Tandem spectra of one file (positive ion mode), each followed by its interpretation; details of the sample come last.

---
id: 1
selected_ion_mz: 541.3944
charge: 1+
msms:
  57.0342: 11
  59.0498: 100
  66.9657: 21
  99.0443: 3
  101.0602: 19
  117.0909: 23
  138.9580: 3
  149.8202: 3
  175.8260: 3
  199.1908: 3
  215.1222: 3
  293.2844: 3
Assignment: PPG (9), CC(O)COC(C)COC(C)COC(C)COC(C)COC(C)COC(C)COC(C)COC(C)CO or a close isomer (C27H56O10, [M+H]+). Confidence 0.91. Elutes at 0.4 min.
Structure candidates for C27H56O10 [M+H]+, most likely first: PPG (9), CC(O)COC(C)COC(C)COC(C)COC(C)COC(C)COC(C)COC(C)COC(C)CO, p=0.46 | none of these, p=0.54

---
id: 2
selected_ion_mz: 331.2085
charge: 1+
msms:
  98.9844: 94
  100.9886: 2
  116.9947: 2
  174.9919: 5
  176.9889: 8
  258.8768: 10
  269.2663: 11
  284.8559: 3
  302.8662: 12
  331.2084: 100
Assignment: C15H32NaO6+; most likely C15H32O6 as [M+Na]+. No structure assigned. This ion alone may not settle the call. Confidence 0.93. Elutes at 0.4 min.

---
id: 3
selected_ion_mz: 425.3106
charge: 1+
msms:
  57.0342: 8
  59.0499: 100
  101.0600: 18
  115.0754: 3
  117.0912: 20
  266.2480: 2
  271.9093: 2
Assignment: Level 2: PPG (7) | C21H44O8 | [M+H]+ | CC(O)COC(C)COC(C)COC(C)COC(C)COC(C)COC(C)CO. Elutes at 0.5 min.

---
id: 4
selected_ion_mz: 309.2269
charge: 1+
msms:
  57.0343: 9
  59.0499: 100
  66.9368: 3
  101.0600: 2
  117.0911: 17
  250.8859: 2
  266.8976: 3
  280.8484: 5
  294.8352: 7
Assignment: C15H33O6+; most likely C15H32O6 as [M+H]+. No structure assigned. Confidence 0.98. Elutes at 0.5 min.
Structure candidates for C15H32O6 [M+H]+, most likely first: PPG (5), CC(O)COC(C)COC(C)COC(C)COC(C)CO, p=0.28 | CC(O)COCC(C)OC(C)COCC(C)OC(C)CO, p=0.08 | CC(O)COC(C)COCC(C)OCC(C)OCC(C)O, p=0.04 | OCCCOCCCOCCCOCCCOCCCO, p=0.03 | none of these, p=0.57

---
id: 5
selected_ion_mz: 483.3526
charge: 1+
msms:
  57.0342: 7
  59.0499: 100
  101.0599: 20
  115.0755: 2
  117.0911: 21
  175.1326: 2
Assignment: C24H50O9, seen as [M+H]+. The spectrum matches PPG (8), CC(O)COC(C)COC(C)COC(C)COC(C)COC(C)COC(C)COC(C)CO (MSI level 2). Elutes at 0.5 min.

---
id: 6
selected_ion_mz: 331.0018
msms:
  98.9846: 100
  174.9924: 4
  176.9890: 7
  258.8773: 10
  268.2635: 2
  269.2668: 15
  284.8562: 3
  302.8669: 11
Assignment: No annotation. Elutes at 0.5 min.

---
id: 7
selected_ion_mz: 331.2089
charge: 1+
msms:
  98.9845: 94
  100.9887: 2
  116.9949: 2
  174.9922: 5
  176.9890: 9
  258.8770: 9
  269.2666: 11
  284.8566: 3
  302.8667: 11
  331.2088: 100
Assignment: C15H32NaO6+; most likely C15H32O6 as [M+Na]+. No structure assigned. This ion alone may not settle the call. Confidence 0.93. Elutes at 0.5 min.

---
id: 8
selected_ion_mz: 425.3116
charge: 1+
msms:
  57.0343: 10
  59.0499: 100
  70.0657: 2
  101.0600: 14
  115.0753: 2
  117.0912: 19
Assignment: Level 2: PPG (7) | C21H44O8 | [M+H]+ | CC(O)COC(C)COC(C)COC(C)COC(C)COC(C)COC(C)CO. Elutes at 0.6 min.

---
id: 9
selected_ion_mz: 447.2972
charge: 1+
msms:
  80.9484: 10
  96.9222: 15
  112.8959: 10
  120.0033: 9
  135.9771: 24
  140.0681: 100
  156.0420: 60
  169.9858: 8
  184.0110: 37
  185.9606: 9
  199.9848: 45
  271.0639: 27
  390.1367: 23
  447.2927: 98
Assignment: No confident match or formula. Elutes at 0.6 min.

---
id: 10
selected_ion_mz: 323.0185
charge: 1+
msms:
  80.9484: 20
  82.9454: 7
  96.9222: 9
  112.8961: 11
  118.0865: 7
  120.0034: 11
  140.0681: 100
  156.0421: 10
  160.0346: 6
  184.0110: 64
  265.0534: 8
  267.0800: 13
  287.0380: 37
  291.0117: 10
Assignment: Unknown. Elutes at 0.7 min.

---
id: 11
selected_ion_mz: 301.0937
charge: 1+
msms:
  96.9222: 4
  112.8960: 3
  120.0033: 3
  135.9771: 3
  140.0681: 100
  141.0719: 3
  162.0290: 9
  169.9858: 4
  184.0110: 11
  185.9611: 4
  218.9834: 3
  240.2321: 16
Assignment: No confident match or formula. Elutes at 0.7 min.

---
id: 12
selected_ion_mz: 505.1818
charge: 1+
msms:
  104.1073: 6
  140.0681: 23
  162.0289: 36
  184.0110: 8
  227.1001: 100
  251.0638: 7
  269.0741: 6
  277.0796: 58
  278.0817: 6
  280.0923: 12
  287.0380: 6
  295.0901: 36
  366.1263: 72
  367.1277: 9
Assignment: No annotation. Elutes at 0.8 min.

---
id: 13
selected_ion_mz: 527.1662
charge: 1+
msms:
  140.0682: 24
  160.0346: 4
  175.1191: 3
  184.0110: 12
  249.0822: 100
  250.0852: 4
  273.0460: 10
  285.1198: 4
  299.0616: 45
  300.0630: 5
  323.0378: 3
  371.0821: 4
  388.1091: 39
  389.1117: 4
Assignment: Unknown. Elutes at 0.8 min.

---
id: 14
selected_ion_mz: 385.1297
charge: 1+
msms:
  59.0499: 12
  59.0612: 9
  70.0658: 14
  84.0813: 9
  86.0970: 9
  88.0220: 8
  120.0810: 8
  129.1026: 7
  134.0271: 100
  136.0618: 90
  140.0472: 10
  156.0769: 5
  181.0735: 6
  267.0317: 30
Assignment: Tentative: S-adenosylhomocysteine (C14H20N6O5S, [M+H]+), Nc1ncnc2c1ncn2C1OC(CSCCC(N)C(=O)O)C(O)C1O, or a close isomer. Elutes at 0.9 min.

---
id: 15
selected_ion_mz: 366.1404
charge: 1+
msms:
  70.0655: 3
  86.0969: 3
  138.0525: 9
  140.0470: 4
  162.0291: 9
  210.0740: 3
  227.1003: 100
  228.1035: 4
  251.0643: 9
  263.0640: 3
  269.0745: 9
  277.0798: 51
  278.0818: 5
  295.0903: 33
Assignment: No confident match or formula. Elutes at 0.9 min.

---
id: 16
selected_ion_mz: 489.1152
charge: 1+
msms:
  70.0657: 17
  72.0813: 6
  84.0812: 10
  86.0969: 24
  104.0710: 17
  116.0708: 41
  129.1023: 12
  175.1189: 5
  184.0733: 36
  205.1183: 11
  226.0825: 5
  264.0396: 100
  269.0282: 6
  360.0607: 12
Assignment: Composition C14H27N4O11P2+; not identified further. Class: Pyrimidine nucleotides. Confidence 1.00. Elutes at 0.9 min.

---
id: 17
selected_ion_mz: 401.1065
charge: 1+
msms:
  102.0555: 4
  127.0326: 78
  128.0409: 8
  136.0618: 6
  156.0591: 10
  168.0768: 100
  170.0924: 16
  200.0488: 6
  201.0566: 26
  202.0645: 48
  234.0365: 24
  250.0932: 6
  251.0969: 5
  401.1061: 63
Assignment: C14H21N6O4S2+; most likely C14H20N6O4S2 as [M+H]+. No structure assigned. Confidence 0.95. Elutes at 0.9 min.
Structure candidates for C14H20N6O4S2 [M+H]+, most likely first: ovothiol A disulfide, Cn1cnc(SSc2ncn(C)c2CC(N)C(=O)O)c1CC(N)C(=O)O, p=0.44 | Cn1cnc(CC(N)C(=O)O)c1SSc1c(CC(N)C(=O)O)ncn1C, p=0.14 | none of these, p=0.42

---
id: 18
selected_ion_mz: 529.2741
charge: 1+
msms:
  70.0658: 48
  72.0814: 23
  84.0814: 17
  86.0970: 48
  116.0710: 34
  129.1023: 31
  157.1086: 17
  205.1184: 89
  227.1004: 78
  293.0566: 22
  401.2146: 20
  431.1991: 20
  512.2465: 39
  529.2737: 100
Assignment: Level 4: C21H36N8O8 | [M+H]+. Elutes at 0.9 min.

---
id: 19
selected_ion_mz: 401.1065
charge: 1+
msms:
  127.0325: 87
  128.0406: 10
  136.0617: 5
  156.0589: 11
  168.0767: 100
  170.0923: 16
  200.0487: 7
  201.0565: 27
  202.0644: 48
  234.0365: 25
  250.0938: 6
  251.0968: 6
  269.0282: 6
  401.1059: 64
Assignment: C14H21N6O4S2+; most likely C14H20N6O4S2 as [M+H]+. No structure assigned. Confidence 0.95. Elutes at 1.0 min.
Structure candidates for C14H20N6O4S2 [M+H]+, most likely first: ovothiol A disulfide, Cn1cnc(SSc2ncn(C)c2CC(N)C(=O)O)c1CC(N)C(=O)O, p=0.44 | Cn1cnc(CC(N)C(=O)O)c1SSc1c(CC(N)C(=O)O)ncn1C, p=0.14 | none of these, p=0.42

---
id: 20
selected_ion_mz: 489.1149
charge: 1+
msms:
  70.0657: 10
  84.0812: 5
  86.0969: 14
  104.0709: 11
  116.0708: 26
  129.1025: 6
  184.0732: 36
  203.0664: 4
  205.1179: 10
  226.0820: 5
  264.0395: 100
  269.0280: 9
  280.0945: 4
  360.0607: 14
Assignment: Level 3: C14H26N4O11P2 | [M+H]+ | Citicoline or isomer | C1(n2ccc(N)nc2=O)OC(COP(=O)(O)OP(=O)([O-])OCC[N+](C)(C)C)C(O)C1O. Elutes at 1.0 min.

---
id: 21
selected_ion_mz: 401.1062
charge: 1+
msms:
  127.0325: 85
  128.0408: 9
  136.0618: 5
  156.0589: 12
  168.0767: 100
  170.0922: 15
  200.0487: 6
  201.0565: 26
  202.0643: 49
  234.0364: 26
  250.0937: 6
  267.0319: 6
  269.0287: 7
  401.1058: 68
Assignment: C14H21N6O4S2+; most likely C14H20N6O4S2 as [M+H]+. No structure assigned. Confidence 0.94. Elutes at 1.1 min.
Structure candidates for C14H20N6O4S2 [M+H]+, most likely first: ovothiol A disulfide, Cn1cnc(SSc2ncn(C)c2CC(N)C(=O)O)c1CC(N)C(=O)O, p=0.44 | Cn1cnc(CC(N)C(=O)O)c1SSc1c(CC(N)C(=O)O)ncn1C, p=0.14 | none of these, p=0.42

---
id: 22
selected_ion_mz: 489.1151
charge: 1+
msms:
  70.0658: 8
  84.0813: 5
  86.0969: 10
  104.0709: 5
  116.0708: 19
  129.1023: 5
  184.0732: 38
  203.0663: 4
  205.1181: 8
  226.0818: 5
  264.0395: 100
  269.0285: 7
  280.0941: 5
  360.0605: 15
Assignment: Formula C14H26N4O11P2, ion [M+H]+. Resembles Citicoline (C[N+](C)(C)CCOP(=O)([O-])OP(=O)(O)OCC1OC(n2ccc(N)nc2=O)C(O)C1O) but not peak for peak; possibly an isomer. Elutes at 1.1 min.

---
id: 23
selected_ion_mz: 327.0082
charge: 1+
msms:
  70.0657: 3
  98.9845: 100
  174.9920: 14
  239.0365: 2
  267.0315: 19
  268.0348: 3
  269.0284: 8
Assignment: Composition C9H19Cl3O4P+; not identified further. Confidence 0.98. Elutes at 1.1 min.
Structure candidates for C9H18Cl3O4P [M+H]+, most likely first: Tris(1-chloro-2-propyl)phosphate, CC(CCl)OP(=O)(OC(C)CCl)OC(C)CCl, p=0.28 | bis(1-chloropropan-2-yl) 2-chloropropyl phosphate, CC(Cl)COP(=O)(OC(C)CCl)OC(C)CCl, p=0.05 | Tris(2-chloropropyl) phosphate, CC(Cl)COP(=O)(OCC(C)Cl)OCC(C)Cl, p=0.04 | none of these, p=0.63

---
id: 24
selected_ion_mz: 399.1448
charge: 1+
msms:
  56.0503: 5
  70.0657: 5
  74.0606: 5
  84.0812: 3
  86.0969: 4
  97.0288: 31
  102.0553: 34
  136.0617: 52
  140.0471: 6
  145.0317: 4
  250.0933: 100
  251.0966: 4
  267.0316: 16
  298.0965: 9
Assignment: C15H22N6O5S, seen as [M+H]+. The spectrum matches S-adenosyl-L-methionine, c1(N)ncnc2c1ncn2C1OC(C[S+](C)CCC(N)C(=O)[O-])C(O)C1O (MSI level 2). Elutes at 1.2 min.

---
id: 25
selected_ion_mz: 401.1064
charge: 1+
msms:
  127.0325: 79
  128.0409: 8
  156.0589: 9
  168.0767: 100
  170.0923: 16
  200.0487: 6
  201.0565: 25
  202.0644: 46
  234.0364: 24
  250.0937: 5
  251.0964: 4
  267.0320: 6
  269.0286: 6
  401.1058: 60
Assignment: C14H21N6O4S2+; most likely C14H20N6O4S2 as [M+H]+. No structure assigned. Confidence 0.95. Elutes at 1.2 min.
Structure candidates for C14H20N6O4S2 [M+H]+, most likely first: ovothiol A disulfide, Cn1cnc(SSc2ncn(C)c2CC(N)C(=O)O)c1CC(N)C(=O)O, p=0.44 | Cn1cnc(CC(N)C(=O)O)c1SSc1c(CC(N)C(=O)O)ncn1C, p=0.14 | none of these, p=0.42

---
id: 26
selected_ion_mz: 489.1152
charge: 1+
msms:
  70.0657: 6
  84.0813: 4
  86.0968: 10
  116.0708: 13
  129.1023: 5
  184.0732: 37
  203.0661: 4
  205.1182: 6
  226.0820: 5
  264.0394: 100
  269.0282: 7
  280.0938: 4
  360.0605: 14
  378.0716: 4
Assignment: Level 3: C14H26N4O11P2 | [M+H]+ | Citicoline or isomer | C[N+](C)(C)CCOP(=O)([O-])OP(=O)(O)OCC1OC(n2ccc(N)nc2=O)C(O)C1O. Elutes at 1.2 min.

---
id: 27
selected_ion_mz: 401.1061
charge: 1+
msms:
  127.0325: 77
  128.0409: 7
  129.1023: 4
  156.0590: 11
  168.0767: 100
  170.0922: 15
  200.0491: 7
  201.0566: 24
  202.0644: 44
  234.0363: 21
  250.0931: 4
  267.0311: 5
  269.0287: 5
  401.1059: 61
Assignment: C14H21N6O4S2+; most likely C14H20N6O4S2 as [M+H]+. No structure assigned. Class: Carboxylic acids and derivatives. Confidence 0.95. Elutes at 1.3 min.
Structure candidates for C14H20N6O4S2 [M+H]+, most likely first: ovothiol A disulfide, Cn1cnc(SSc2ncn(C)c2CC(N)C(=O)O)c1CC(N)C(=O)O, p=0.44 | Cn1cnc(CC(N)C(=O)O)c1SSc1c(CC(N)C(=O)O)ncn1C, p=0.14 | none of these, p=0.42

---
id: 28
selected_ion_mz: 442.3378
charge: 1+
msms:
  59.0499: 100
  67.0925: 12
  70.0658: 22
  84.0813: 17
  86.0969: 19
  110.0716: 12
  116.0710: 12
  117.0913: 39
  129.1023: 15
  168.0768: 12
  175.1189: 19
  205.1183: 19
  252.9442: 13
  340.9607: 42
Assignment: Composition C21H48NO8+; not identified further. Class: Organooxygen compounds. Confidence 0.90. Elutes at 1.3 min.

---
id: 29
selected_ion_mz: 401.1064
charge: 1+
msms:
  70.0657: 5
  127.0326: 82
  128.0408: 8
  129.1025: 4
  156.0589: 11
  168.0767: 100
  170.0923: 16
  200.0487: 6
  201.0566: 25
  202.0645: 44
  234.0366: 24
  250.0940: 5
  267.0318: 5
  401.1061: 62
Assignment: C14H21N6O4S2+; most likely C14H20N6O4S2 as [M+H]+. No structure assigned. Class: Carboxylic acids and derivatives. Confidence 0.95. Elutes at 1.4 min.
Structure candidates for C14H20N6O4S2 [M+H]+, most likely first: ovothiol A disulfide, Cn1cnc(SSc2ncn(C)c2CC(N)C(=O)O)c1CC(N)C(=O)O, p=0.44 | Cn1cnc(CC(N)C(=O)O)c1SSc1c(CC(N)C(=O)O)ncn1C, p=0.14 | none of these, p=0.42

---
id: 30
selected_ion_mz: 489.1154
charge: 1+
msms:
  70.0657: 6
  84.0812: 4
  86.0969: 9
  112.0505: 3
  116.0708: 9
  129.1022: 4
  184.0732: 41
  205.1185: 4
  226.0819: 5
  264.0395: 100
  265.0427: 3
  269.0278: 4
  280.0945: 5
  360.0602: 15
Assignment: C14H26N4O11P2, seen as [M+H]+. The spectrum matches Citicoline, C[N+](C)(C)CCOP(=O)([O-])OP(=O)(O)OCC1OC(n2ccc(N)nc2=O)C(O)C1O (MSI level 2). Elutes at 1.4 min.

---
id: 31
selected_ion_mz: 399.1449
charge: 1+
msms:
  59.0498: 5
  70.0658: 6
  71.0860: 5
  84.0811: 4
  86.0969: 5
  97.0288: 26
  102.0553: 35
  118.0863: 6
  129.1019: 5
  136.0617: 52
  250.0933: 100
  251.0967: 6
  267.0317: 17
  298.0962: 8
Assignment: C15H22N6O5S, [M+H]+: S-adenosyl-L-methionine or an isomer (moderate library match). C[S+](CCC(N)C(=O)[O-])CC1OC(n2cnc3c(N)ncnc32)C(O)C1O. Elutes at 1.4 min.

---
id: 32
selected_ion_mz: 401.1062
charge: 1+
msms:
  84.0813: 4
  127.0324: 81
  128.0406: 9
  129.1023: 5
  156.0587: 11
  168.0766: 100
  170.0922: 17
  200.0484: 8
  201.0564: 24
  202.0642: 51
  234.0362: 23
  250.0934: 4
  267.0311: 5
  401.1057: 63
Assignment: C14H21N6O4S2+; most likely C14H20N6O4S2 as [M+H]+. No structure assigned. Confidence 0.95. Elutes at 1.5 min.
Structure candidates for C14H20N6O4S2 [M+H]+, most likely first: ovothiol A disulfide, Cn1cnc(SSc2ncn(C)c2CC(N)C(=O)O)c1CC(N)C(=O)O, p=0.44 | Cn1cnc(CC(N)C(=O)O)c1SSc1c(CC(N)C(=O)O)ncn1C, p=0.14 | none of these, p=0.42

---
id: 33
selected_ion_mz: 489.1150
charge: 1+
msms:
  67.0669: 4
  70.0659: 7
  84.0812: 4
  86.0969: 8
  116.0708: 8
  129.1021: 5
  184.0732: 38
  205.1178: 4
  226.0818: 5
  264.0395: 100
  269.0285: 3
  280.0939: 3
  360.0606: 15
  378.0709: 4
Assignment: [M+H]+ of Citicoline (C14H26N4O11P2); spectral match. c1(=O)nc(N)ccn1C1OC(COP(=O)(O)OP(=O)([O-])OCC[N+](C)(C)C)C(O)C1O. Elutes at 1.5 min.

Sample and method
Sample origin: Bathymodiolus brooksi
Mass spectrometer: Q Exactive
Preparation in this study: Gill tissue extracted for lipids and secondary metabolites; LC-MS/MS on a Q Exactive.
Material: gill tissue
Project: Bathymodiolus comp
